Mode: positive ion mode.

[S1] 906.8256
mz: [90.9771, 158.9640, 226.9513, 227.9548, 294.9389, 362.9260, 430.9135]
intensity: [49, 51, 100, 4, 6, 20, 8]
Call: Unassigned. It comes off at 13.6 min.

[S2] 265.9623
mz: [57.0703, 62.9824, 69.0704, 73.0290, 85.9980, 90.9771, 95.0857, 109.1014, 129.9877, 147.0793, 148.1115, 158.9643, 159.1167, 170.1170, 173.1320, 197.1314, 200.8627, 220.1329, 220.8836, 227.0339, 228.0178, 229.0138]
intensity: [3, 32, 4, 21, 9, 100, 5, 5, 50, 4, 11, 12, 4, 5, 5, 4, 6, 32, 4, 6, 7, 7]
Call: Unknown. It comes off at 13.6 min.

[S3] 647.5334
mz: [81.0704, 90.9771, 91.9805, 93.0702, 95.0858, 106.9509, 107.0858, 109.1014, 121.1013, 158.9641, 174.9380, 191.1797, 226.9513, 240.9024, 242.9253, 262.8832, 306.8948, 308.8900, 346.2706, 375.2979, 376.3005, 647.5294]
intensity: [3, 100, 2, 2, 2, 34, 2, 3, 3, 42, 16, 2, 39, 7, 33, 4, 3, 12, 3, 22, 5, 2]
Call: No confident match or formula. It comes off at 13.6 min.

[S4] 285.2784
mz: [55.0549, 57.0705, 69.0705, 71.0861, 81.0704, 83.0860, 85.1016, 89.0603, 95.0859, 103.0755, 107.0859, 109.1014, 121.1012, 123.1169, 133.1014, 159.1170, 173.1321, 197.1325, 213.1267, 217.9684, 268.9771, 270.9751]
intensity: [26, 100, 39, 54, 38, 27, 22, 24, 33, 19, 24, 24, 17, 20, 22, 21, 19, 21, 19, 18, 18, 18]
ion: ["C4H7+", "C4H9+", "C5H9+", "C5H11+", "C6H9+", "C6H11+", "C6H13+", null, "C7H11+", "C5H11O2+", "C8H11+", "C8H13+", null, null, null, null, null, null, null, null, null, null]
Call: Likely formula C18H36O2 ([M+H]+, ion C18H37O2+). (p = 0.92). It comes off at 14.6 min.

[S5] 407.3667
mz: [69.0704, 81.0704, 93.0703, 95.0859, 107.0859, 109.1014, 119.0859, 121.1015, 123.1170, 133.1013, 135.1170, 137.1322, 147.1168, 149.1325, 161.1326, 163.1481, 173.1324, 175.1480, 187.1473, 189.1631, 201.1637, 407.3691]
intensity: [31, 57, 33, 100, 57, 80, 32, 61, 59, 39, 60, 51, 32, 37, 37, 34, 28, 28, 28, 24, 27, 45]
ion: ["C5H9+", "C6H9+", "C7H9+", "C7H11+", "C8H11+", "C8H13+", "C9H11+", null, null, null, null, "C10H17+", null, null, null, "C12H19+", null, "C13H19+", null, "C14H21+", "C15H21+", "precursor"]
Call: The ion is C30H47+. (p = 0.97). It comes off at 14.7 min.

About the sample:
Source given for the study: environmental samples
Mass spectrometer: Q Exactive HF
Study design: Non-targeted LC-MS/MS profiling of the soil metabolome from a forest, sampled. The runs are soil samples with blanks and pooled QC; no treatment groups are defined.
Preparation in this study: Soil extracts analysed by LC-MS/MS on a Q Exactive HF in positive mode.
Run details: setting: forest; method: positive mode LC-MS/MS, Q Exactive HF; material: forest soil
Title: Tuebingen Forest Soil Meta-Metabolome
Tags: Soil, Meta-Metabolome
